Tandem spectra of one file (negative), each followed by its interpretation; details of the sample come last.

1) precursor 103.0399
59.0136,100 "C2H3O2-"
70.8997,15
81.1094,16
103.0399,26 "precursor"
Call: Ion formula C4H7O3-; adduct and structure open. Retention time: 8.4 min. CE 35.

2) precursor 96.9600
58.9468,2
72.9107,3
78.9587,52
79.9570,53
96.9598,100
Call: Ion formula HO4S-; adduct and structure open. Possibly formed in the source. Retention time: 8.4 min. CE 35.

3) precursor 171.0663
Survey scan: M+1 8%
77.0108,9
79.9329,8
79.9571,69
96.9929,19 "C4HO3-"
107.0500,18 "C7H7O-"
109.0652,9 "C7H9O-"
126.9230,9
127.0761,100 "C7H11O2-"
140.9496,11
Call: Ion C8H11O4-, likely [M-H]- of C8H12O4; structure open. Retention time: 8.4 min. CE 35.
Structure candidates for C8H12O4 [M-H]-, most likely first: 1,4-Cyclohexanedicarboxylic acid, O=C(O)C1CCC(C(=O)O)CC1, p=22%; 1,2-Cyclohexanedicarboxylic acid, O=C(O)C1CCCCC1C(=O)O, p=7%; 1,3-Cyclohexanedicarboxylic acid, O=C(O)C1CCCC(C(=O)O)C1, p=6%; cyclohexane-1,1-dicarboxylic acid, O=C(O)C1(C(=O)O)CCCCC1, p=3%; none of these, p=62%

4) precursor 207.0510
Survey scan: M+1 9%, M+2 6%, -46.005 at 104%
59.0136,35 "C2H3O2-"
71.0135,19 "C3H3O2-"
73.0292,100 "C3H5O2-"
75.0030,11
75.0085,15 "C2H3O3-"
87.0086,12 "C3H3O3-"
101.0242,30 "C4H5O3-"
113.0412,10
118.9929,11
128.0325,11
135.0295,23 "C4H7O5-"
137.0245,10
161.0452,58 "C6H9O5-"
181.1490,11
Call: Ion formula C7H11O7-; adduct and structure open. Retention time: 8.7 min. CE 35.

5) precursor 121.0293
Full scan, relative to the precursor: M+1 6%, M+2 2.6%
75.0086,8
92.0265,38 "C6H4O-•"
121.0291,100 "precursor"
Call: Ion formula C7H5O2-; adduct and structure open. Class: Organooxygen compounds. Retention time: 8.6 min. CE 35.

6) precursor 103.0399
50.0065,15
57.0343,17 "C3H5O-"
59.0135,100 "C2H3O2-"
59.9450,13
83.9241,13
103.0399,19 "precursor"
Call: Ion formula C4H7O3-; adduct and structure open. Retention time: 8.7 min. CE 35.

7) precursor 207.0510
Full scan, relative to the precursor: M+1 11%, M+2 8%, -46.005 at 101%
58.9455,12
59.0136,41 "C2H3O2-"
71.0135,22 "C3H3O2-"
73.0292,100 "C3H5O2-"
75.0085,23 "C2H3O3-"
78.9589,12
85.0291,12 "C4H5O2-"
93.0344,17 "C6H5O-"
101.0241,37 "C4H5O3-"
131.0348,12 "C5H7O4-"
135.0296,31 "C4H7O5-"
137.0244,14
161.0451,69 "C6H9O5-"
198.8762,12
Call: Ion formula C7H11O7-; adduct and structure open. Retention time: 8.5 min. CE 35.

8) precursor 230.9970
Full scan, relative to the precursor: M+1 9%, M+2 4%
78.9588,2
79.9570,8
80.9648,4 "HO3S-"
91.0551,3
92.0264,29 "C6H4O-•"
96.9598,10 "HO4S-"
96.9692,3
110.9754,3
136.0163,20 "C7H4O3-•"
140.9602,7
151.0397,100 "C8H7O3-"
156.9552,6
184.9500,14
230.9968,6 "precursor"
Call: Ion C8H7O6S-, likely [M-H]- of C8H8O6S; structure open. Retention time: 8.7 min. CE 35.
Structure candidates for C8H8O6S [M-H]-, most likely first: methyl-4-hydroxybenzoate O-sulfate, COC(=O)c1ccc(OS(=O)(=O)O)cc1, p=27%; Vanillin-4-sulfate, COc1cc(C=O)ccc1OS(=O)(=O)O, p=4%; COC(=O)c1cccc(OS(=O)(=O)O)c1 (in silico), p=4%; none of these, p=65%

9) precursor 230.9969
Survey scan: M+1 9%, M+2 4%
78.9586,3
79.9570,8
80.8876,2
80.9650,3
92.0265,28 "C6H4O-•"
96.9597,11 "HO4S-"
136.0161,17 "C7H4O3-•"
140.9602,9
151.0397,100 "C8H7O3-"
156.9551,12
184.9502,17
230.9967,6 "precursor"
Call: Ion C8H7O6S-, likely [M-H]- of C8H8O6S; structure open. Retention time: 8.6 min. CE 35.
Structure candidates for C8H8O6S [M-H]-, most likely first: methyl-4-hydroxybenzoate O-sulfate, COC(=O)c1ccc(OS(=O)(=O)O)cc1, p=27%; Vanillin-4-sulfate, COc1cc(C=O)ccc1OS(=O)(=O)O, p=4%; COC(=O)c1cccc(OS(=O)(=O)O)c1 (in silico), p=4%; none of these, p=65%

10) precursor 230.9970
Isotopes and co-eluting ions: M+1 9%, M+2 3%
79.9570,14
80.9646,3
91.0547,3
92.0264,25 "C6H4O-•"
96.9597,12 "HO4S-"
96.9691,4
119.0503,3
136.0161,19 "C7H4O3-•"
140.9602,15
151.0397,100 "C8H7O3-"
156.9551,13
184.9500,17
219.7439,3
230.9972,8 "precursor"
Call: Ion C8H7O6S-, likely [M-H]- of C8H8O6S; structure open. Retention time: 8.5 min. CE 35.
Structure candidates for C8H8O6S [M-H]-, most likely first: methyl-4-hydroxybenzoate O-sulfate, COC(=O)c1ccc(OS(=O)(=O)O)cc1, p=27%; Vanillin-4-sulfate, COc1cc(C=O)ccc1OS(=O)(=O)O, p=4%; COC(=O)c1cccc(OS(=O)(=O)O)c1 (in silico), p=4%; none of these, p=65%

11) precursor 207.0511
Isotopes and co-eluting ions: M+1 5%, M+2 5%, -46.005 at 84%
57.0254,10
58.0432,10
59.0136,46 "C2H3O2-"
71.0136,20 "C3H3O2-"
73.0291,100 "C3H5O2-"
75.0084,23 "C2H3O3-"
87.0085,17 "C3H3O3-"
93.0345,16 "C6H5O-"
101.0243,23 "C4H5O3-"
135.0296,24 "C4H7O5-"
143.0502,14
153.0233,11
161.0451,69 "C6H9O5-"
162.9826,16
Call: Ion formula C7H11O7-; adduct and structure open. Retention time: 8.6 min. CE 35.

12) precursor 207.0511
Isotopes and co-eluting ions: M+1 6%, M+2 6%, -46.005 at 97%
59.0136,47 "C2H3O2-"
73.0292,100 "C3H5O2-"
75.0085,27 "C2H3O3-"
85.0293,14 "C4H5O2-"
87.0085,22 "C3H3O3-"
93.0343,77 "C6H5O-"
101.0242,33 "C4H5O3-"
101.9406,18
118.9929,24
135.0298,30 "C4H7O5-"
135.0448,13
137.0244,37
161.0451,84 "C6H9O5-"
Call: Ion formula C7H11O7-; adduct and structure open. Retention time: 8.4 min. CE 35.

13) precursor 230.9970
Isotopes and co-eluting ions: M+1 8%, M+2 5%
79.9571,11
80.9650,7 "HO3S-"
92.0264,28 "C6H4O-•"
96.9599,12 "HO4S-"
96.9694,5
121.0937,4
124.0288,4
136.0164,17 "C7H4O3-•"
140.9604,12
151.0398,100 "C8H7O3-"
156.9553,17
180.2135,4
184.9499,19
230.9967,5 "precursor"
Call: Ion C8H7O6S-, likely [M-H]- of C8H8O6S; structure open. Retention time: 8.4 min. CE 35.
Structure candidates for C8H8O6S [M-H]-, most likely first: methyl-4-hydroxybenzoate O-sulfate, COC(=O)c1ccc(OS(=O)(=O)O)cc1, p=27%; Vanillin-4-sulfate, COc1cc(C=O)ccc1OS(=O)(=O)O, p=4%; COC(=O)c1cccc(OS(=O)(=O)O)c1 (in silico), p=4%; none of these, p=65%

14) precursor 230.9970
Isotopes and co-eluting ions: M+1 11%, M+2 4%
79.9570,7
80.9648,2
91.0549,2
92.0265,27 "C6H4O-•"
96.9599,9 "HO4S-"
136.0163,17 "C7H4O3-•"
140.9602,6
151.0397,100 "C8H7O3-"
156.9551,7
184.9499,8
230.9966,6 "precursor"
Call: Ion C8H7O6S-, likely [M-H]- of C8H8O6S; structure open. Retention time: 8.8 min. CE 35.
Structure candidates for C8H8O6S [M-H]-, most likely first: methyl-4-hydroxybenzoate O-sulfate, COC(=O)c1ccc(OS(=O)(=O)O)cc1, p=27%; Vanillin-4-sulfate, COc1cc(C=O)ccc1OS(=O)(=O)O, p=4%; COC(=O)c1cccc(OS(=O)(=O)O)c1 (in silico), p=4%; none of these, p=65%

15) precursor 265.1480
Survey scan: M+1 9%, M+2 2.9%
56.0065,4
57.0342,4 "C3H5O-"
61.9881,13
64.9339,4
73.9032,3
79.9570,19
96.9598,100 "HO4S-"
129.0553,5 "C6H9O3-"
154.0135,3
265.1479,50 "precursor"
Call: Ion formula C12H25O4S-; adduct and structure open. Retention time: 8.7 min. CE 35.

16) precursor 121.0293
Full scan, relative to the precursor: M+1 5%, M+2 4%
55.9900,5
75.0084,8
81.9075,4
91.0190,6
92.0264,34 "C6H4O-•"
97.9037,5
121.0292,100 "precursor"
Call: Ion formula C7H5O2-; adduct and structure open. Class: Organooxygen compounds. Retention time: 8.7 min. CE 35.

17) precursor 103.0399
57.0342,29 "C3H5O-"
59.0135,100 "C2H3O2-"
68.0100,17
75.0846,14
97.0274,14
103.0398,20 "precursor"
Call: Ion formula C4H7O3-; adduct and structure open. Retention time: 8.6 min. CE 35.

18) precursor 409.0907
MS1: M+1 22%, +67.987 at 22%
100.9332,7
100.9539,6
102.9332,6
121.0293,17 "C7H5O2-"
121.0658,14 "C8H9O-"
149.0602,9 "C9H9O2-"
162.9695,10
187.0010,15
193.0503,100 "C10H9O4-"
199.8183,6
206.9597,6
261.0742,11 "C12H14NaO5-"
345.4272,6
390.1467,6
Call: Ion C20H18NaO8-, likely [M+Na-2H]- of C20H20O8; structure open. This ion alone may not settle the call. Retention time: 8.4 min. CE 35.

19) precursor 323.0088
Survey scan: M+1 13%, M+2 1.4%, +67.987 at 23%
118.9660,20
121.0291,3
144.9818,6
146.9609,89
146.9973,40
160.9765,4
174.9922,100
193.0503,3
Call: Not annotated. Retention time: 8.3 min. CE 35.

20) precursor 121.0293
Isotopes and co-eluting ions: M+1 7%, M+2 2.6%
52.0442,5
75.0085,11
92.0265,35 "C6H4O-•"
93.0344,6 "C6H5O-"
121.0291,100 "precursor"
Call: Ion formula C7H5O2-; adduct and structure open. Retention time: 8.6 min. CE 35.

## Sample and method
Organism: Homo sapiens
Mass spectrometer: Thermo Fusion Tribrid Orbitrap
Preparation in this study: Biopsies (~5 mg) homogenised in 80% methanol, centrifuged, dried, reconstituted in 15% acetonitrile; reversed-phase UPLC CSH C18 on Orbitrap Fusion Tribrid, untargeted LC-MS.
Clinical group: ulcerative colitis
Material: colon biopsy
Treatment: before FMT-AID
This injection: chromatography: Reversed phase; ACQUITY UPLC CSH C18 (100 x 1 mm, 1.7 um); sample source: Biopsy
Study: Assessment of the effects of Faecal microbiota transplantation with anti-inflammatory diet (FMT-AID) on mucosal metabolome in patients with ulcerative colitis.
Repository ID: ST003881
